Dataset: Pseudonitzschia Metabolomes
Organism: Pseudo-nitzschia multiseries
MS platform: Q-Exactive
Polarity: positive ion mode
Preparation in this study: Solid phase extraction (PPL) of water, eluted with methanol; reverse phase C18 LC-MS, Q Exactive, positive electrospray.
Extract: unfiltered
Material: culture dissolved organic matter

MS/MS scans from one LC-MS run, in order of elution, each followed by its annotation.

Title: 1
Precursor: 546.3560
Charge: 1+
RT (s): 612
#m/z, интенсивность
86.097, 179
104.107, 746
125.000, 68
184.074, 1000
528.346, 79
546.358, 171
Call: LPC 20:3, C28H52NO7P, [M+H]+; lysophosphatidylcholine by its class-specific fragments.
Annotated peaks: 86.097 = C5H12N+; 104.107 = C5H14NO+; 125.000 = C2H6O4P+; 184.074 = C5H15NO4P+; 528.346 = C28H51NO6P+; 546.358 = C28H53NO7P+ (precursor)

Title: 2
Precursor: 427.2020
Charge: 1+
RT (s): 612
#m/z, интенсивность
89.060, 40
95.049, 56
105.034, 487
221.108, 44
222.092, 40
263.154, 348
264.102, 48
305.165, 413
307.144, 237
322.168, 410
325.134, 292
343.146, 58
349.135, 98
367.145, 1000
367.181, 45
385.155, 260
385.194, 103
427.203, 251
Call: C27H27N2O3+; most likely C27H26N2O3 as [M+H]+. No structure assigned. Confidence 0.93.
Annotated peaks: 95.049 = C6H7O+; 105.034 = C7H5O+; 221.108 = C15H13N2+; 222.092 = C15H12NO+; 263.154 = C18H19N2+; 264.102 = C17H14NO2+; 305.165 = C20H21N2O+; 307.144 = C19H19N2O2+; 322.168 = C20H22N2O2+•; 325.134 = C22H17N2O+; 343.146 = C22H19N2O2+; 349.135 = C24H17N2O+; 367.145 = C24H19N2O2+; 367.181 = C25H23N2O+; 385.155 = C24H21N2O3+; 427.203 = C27H27N2O3+ (precursor)

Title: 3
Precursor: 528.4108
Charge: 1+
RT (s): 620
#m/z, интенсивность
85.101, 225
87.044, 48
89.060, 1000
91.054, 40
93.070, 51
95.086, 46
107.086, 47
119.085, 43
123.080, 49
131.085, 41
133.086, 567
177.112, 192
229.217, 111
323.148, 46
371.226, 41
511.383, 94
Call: C26H58NO9+; most likely C26H54O9 as [M+NH4]+. No structure assigned. Likely class: Organooxygen compounds. Confidence 0.97.
Possible structures for C26H54O9 [M+NH4]+ (probability): CCCCCCCCCCOCCOCCOCCOCCOCCOCCOCCOCCO (0.46); CC(C)CCCCCCCOCCOCCOCCOCCOCCOCCOCCOCCO (0.05); none of these (0.49)
Annotated peaks: 85.101 = C6H13+; 87.044 = C4H7O2+; 89.060 = C4H9O2+; 91.054 = C7H7+; 93.070 = C7H9+; 95.086 = C7H11+; 107.086 = C8H11+; 119.085 = C9H11+; 123.080 = C8H11O+; 131.085 = C10H11+; 133.086 = C6H13O3+; 177.112 = C8H17O4+; 229.217 = C14H29O2+; 511.383 = C26H55O9+

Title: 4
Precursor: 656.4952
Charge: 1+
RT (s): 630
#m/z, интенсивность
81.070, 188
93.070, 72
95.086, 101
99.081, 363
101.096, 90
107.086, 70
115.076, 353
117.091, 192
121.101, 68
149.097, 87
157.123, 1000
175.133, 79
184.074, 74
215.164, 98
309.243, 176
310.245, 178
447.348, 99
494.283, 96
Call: C33H70NO11+; most likely C33H66O11 as [M+NH4]+. No structure assigned. Confidence 0.91.
Possible structures for C33H66O11 [M+NH4]+ (probability): C=CCOCC(C)OCC(C)OCC(C)OCC(C)OCC(C)OCC(C)OCC(C)OCC(C)OCC(C)OCC(C)O (in silico) (0.07); C=CCOC(C)COC(C)COC(C)COC(C)COC(C)COC(C)COC(C)COC(C)COC(C)COC(C)CO (in silico) (0.04); none of these (0.89)
Annotated peaks: 81.070 = C6H9+; 93.070 = C7H9+; 95.086 = C7H11+; 99.081 = C6H11O+; 101.096 = C6H13O+; 107.086 = C8H11+; 115.076 = C6H11O2+; 117.091 = C6H13O2+; 121.101 = C9H13+; 149.097 = C10H13O+; 157.123 = C9H17O2+; 175.133 = C9H19O3+; 215.164 = C12H23O3+; 309.243 = C19H33O3+

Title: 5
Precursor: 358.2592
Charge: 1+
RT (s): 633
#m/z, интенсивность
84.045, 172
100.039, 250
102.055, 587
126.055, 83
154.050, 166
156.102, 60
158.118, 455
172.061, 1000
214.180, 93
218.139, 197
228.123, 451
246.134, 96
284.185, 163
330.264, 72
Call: C19H36NO5+; most likely C19H35NO5 as [M+H]+. No structure assigned. Likely class: Carboxylic acids and derivatives. Confidence 0.91.
Annotated peaks: 84.045 = C4H6NO+; 100.039 = C4H6NO2+; 102.055 = C4H8NO2+; 126.055 = C6H8NO2+; 154.050 = C7H8NO3+; 156.102 = C8H14NO2+; 158.118 = C8H16NO2+; 172.061 = C7H10NO4+; 214.180 = C12H24NO2+; 218.139 = C10H20NO4+; 228.123 = C11H18NO4+; 246.134 = C11H20NO5+; 284.185 = C15H26NO4+; 330.264 = C18H36NO4+

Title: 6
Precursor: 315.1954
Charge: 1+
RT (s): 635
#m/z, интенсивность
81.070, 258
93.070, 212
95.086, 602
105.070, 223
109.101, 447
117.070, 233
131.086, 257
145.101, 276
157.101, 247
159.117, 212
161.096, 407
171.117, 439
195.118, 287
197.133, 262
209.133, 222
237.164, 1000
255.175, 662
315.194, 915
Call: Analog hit: FA 20:5;O | [M+H-H2O]+ | delta +13.9793 | +O -H2. Ion formula C20H27O3+. The link is tentative.
Annotated peaks: 81.070 = C6H9+; 93.070 = C7H9+; 95.086 = C7H11+; 105.070 = C8H9+; 109.101 = C8H13+; 117.070 = C9H9+; 131.086 = C10H11+; 145.101 = C11H13+; 157.101 = C12H13+; 159.117 = C12H15+; 161.096 = C11H13O+; 171.117 = C13H15+; 195.118 = C15H15+; 237.164 = C18H21+; 255.175 = C18H23O+; 315.194 = C20H27O3+ (precursor)

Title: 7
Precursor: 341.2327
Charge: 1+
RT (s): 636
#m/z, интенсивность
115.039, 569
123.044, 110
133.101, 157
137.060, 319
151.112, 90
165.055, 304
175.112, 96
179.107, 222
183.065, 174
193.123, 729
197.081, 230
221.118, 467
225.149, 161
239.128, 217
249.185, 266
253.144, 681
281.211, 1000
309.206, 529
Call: C19H33O5+; most likely C19H32O5 as [M+H]+. No structure assigned. Confidence 0.90.
Annotated peaks: 115.039 = C5H7O3+; 123.044 = C7H7O2+; 133.101 = C10H13+; 137.060 = C8H9O2+; 151.112 = C10H15O+; 165.055 = C9H9O3+; 175.112 = C12H15O+; 179.107 = C11H15O2+; 183.065 = C9H11O4+; 193.123 = C12H17O2+; 197.081 = C10H13O4+; 225.149 = C13H21O3+; 239.128 = C13H19O4+; 249.185 = C16H25O2+; 253.144 = C14H21O4+; 281.211 = C17H29O3+; 309.206 = C18H29O4+

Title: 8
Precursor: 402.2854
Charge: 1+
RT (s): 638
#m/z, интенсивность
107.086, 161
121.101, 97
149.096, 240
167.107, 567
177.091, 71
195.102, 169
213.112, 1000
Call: Best ion formula, uncertain: C21H40NO6+. Confidence 0.66.
Annotated peaks: 107.086 = C8H11+; 121.101 = C9H13+; 149.096 = C10H13O+; 167.107 = C10H15O2+; 177.091 = C11H13O2+; 195.102 = C11H15O3+; 213.112 = C11H17O4+

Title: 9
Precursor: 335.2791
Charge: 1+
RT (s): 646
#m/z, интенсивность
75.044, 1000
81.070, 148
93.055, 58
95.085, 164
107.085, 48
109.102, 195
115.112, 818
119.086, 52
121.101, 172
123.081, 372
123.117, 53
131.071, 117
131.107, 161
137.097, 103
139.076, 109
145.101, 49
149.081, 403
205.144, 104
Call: C18H39O5+; most likely C18H38O5 as [M+H]+. No structure assigned. Likely class: Glycerolipids. Confidence 0.94.
Annotated peaks: 75.044 = C3H7O2+; 81.070 = C6H9+; 93.055 = C3H9O3+; 95.085 = C7H11+; 107.085 = C8H11+; 109.102 = C8H13+; 115.112 = C7H15O+; 119.086 = C9H11+; 121.101 = C9H13+; 123.081 = C8H11O+; 123.117 = C9H15+; 131.071 = C6H11O3+; 131.107 = C7H15O2+; 137.097 = C9H13O+; 139.076 = C8H11O2+; 145.101 = C11H13+; 149.081 = C6H13O4+; 205.144 = C10H21O4+

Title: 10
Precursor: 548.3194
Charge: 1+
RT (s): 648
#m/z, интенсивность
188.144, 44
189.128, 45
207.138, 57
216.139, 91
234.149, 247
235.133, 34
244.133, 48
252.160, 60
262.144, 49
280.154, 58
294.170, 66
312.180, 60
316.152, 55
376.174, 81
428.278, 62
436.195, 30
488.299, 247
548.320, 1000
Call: C28H47NNaO8+; most likely C28H47NO8 as [M+Na]+. No structure assigned. Likely class: Carboxylic acids and derivatives. Confidence 0.94.
Annotated peaks: 188.144 = C13H18N+; 189.128 = C13H17O+; 207.138 = C13H19O2+; 216.139 = C14H18NO+; 234.149 = C14H20NO2+; 235.133 = C14H19O3+; 244.133 = C15H18NO2+; 252.160 = C14H22NO3+; 262.144 = C15H20NO3+; 280.154 = C15H22NO4+; 294.170 = C16H24NO4+; 312.180 = C16H26NO5+; 316.152 = C16H23NNaO4+; 376.174 = C18H27NNaO6+; 428.278 = C24H39NNaO4+; 436.195 = C20H31NNaO8+; 488.299 = C26H43NNaO6+; 548.320 = C28H47NNaO8+ (precursor)

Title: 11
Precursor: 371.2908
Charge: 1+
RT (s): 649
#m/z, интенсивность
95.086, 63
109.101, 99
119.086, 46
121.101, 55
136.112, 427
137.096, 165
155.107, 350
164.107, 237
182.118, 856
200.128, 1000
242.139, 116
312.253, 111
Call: The ion is C20H39N2O4+. Likely class: Fatty Acyls. Confidence 1.00.
Annotated peaks: 95.086 = C7H11+; 109.101 = C8H13+; 119.086 = C9H11+; 121.101 = C9H13+; 136.112 = C9H14N+; 137.096 = C9H13O+; 155.107 = C9H15O2+; 164.107 = C10H14NO+; 182.118 = C10H16NO2+; 200.128 = C10H18NO3+; 242.139 = C12H20NO4+; 312.253 = C18H34NO3+

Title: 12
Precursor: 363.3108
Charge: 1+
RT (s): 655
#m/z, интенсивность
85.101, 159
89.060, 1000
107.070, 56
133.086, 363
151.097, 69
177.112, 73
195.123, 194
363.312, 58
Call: The ion is C20H43O5+. Likely class: Organooxygen compounds. Confidence 1.00.
Annotated peaks: 85.101 = C6H13+; 107.070 = C4H11O3+; 151.097 = C6H15O4+; 195.123 = C8H19O5+; 363.312 = C20H43O5+ (precursor)

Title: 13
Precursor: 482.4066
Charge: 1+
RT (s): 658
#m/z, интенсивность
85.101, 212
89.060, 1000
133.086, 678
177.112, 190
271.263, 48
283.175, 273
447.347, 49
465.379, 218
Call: C25H56NO7+; most likely C25H52O7 as [M+NH4]+. No structure assigned. Likely class: Organooxygen compounds. Confidence 0.99.
Possible structures for C25H52O7 [M+NH4]+ (probability): CCCCCCCCCCCCCOCCOCCOCCOCCOCCOCCO (0.30); CC(C)CCCCCCCCCCOCCOCCOCCOCCOCCOCCO (0.09); none of these (0.61)
Annotated peaks: 85.101 = C6H13+; 283.175 = C12H27O7+; 465.379 = C25H53O7+

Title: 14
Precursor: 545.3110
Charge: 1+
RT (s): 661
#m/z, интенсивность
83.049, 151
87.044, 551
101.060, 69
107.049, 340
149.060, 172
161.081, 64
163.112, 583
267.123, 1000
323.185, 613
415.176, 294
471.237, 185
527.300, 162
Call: The ion is C31H45O8+. Likely class: Benzene and substituted derivatives. Confidence 1.00.
Annotated peaks: 83.049 = C5H7O+; 87.044 = C4H7O2+; 101.060 = C5H9O2+; 107.049 = C7H7O+; 149.060 = C9H9O2+; 161.081 = C7H13O4+; 163.112 = C11H15O+; 267.123 = C14H19O5+; 323.185 = C18H27O5+; 415.176 = C23H27O7+; 471.237 = C27H35O7+; 527.300 = C31H43O7+

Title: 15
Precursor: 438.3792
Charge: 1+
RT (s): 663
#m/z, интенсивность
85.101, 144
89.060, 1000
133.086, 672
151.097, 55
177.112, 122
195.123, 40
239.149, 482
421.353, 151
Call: C23H52NO6+; most likely C23H48O6 as [M+NH4]+. No structure assigned. Likely class: Organooxygen compounds. Confidence 0.99.
Possible structures for C23H48O6 [M+NH4]+ (probability): 2-[2-[2-[2-(2-tridecoxyethoxy)ethoxy]ethoxy]ethoxy]ethanol, CCCCCCCCCCCCCOCCOCCOCCOCCOCCO (0.30); none of these (0.70)
Annotated peaks: 85.101 = C6H13+; 151.097 = C6H15O4+; 195.123 = C8H19O5+; 239.149 = C10H23O6+; 421.353 = C23H49O6+

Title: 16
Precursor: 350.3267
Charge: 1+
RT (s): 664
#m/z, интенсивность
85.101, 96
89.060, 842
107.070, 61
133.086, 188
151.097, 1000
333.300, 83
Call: C19H44NO4+; most likely C19H40O4 as [M+NH4]+. No structure assigned. Likely class: Organooxygen compounds. Confidence 0.94.
Possible structures for C19H40O4 [M+NH4]+ (probability): 2-[2-(2-tridecoxyethoxy)ethoxy]ethanol, CCCCCCCCCCCCCOCCOCCOCCO (0.50); 2-[2-(2-tridecan-2-yloxyethoxy)ethoxy]ethanol, CCCCCCCCCCCC(C)OCCOCCOCCO (0.09); none of these (0.41)
Annotated peaks: 85.101 = C6H13+; 107.070 = C4H11O3+; 151.097 = C6H15O4+; 333.300 = C19H41O4+

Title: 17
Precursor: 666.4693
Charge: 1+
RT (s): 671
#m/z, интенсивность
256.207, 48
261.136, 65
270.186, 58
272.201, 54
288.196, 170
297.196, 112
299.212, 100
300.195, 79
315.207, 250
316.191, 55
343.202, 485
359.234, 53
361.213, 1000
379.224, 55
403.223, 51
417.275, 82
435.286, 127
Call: Precursor ion composition C36H64N3O8+; no structure assigned.
Annotated peaks: 256.207 = C18H26N+; 270.186 = C18H24NO+; 272.201 = C18H26NO+; 288.196 = C18H26NO2+; 297.196 = C19H25N2O+; 299.212 = C19H27N2O+; 300.195 = C19H26NO2+; 315.207 = C19H27N2O2+; 316.191 = C19H26NO3+; 343.202 = C20H27N2O3+; 359.234 = C21H31N2O3+; 361.213 = C20H29N2O4+; 379.224 = C20H31N2O5+; 417.275 = C24H37N2O4+; 435.286 = C24H39N2O5+

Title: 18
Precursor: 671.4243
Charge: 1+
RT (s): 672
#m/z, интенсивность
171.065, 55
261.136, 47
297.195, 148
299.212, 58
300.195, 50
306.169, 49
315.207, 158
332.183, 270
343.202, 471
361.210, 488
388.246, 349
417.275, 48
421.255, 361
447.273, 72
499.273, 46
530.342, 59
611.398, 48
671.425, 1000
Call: No confident match or formula.

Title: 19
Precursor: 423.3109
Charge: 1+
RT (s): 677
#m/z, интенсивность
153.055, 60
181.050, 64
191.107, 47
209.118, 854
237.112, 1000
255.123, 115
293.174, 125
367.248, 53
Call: The ion is C25H43O5+. Confidence 0.93.
Annotated peaks: 153.055 = C8H9O3+; 181.050 = C9H9O4+; 191.107 = C12H15O2+; 209.118 = C12H17O3+; 237.112 = C13H17O4+; 255.123 = C13H19O5+; 293.174 = C17H25O4+; 367.248 = C21H35O5+

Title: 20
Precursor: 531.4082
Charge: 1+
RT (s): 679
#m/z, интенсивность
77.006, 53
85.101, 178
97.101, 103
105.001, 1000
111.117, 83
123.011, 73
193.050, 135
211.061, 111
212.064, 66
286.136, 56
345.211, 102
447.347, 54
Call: C30H59O5S+; most likely C30H58O5S as [M+H]+. No structure assigned. Likely class: Carboxylic acids and derivatives. Confidence 0.93.
Possible structures for C30H58O5S [M+H]+ (probability): Didodecyl 3,3'-sulphinylbispropionate, CCCCCCCCCCCCOC(=O)CC[S+]([O-])CCC(=O)OCCCCCCCCCCCC (0.30); CCCCCCCCCCCCOC(=O)CCSCCC(=O)OCCCCCCC(O)CCCCC (0.04); CCCCCCCCCCCCOC(=O)CCSCC(O)C(=O)OCCCCCCCCCCCC (0.03); CCCCCCCCCCCCOC(=O)CCSCCC(=O)OCCCCCCCCCCCCO (in silico) (0.03); none of these (0.60)
Annotated peaks: 77.006 = C2H5OS+; 85.101 = C6H13+; 97.101 = C7H13+; 105.001 = C3H5O2S+; 111.117 = C8H15+; 123.011 = C3H7O3S+; 345.211 = C18H33O4S+
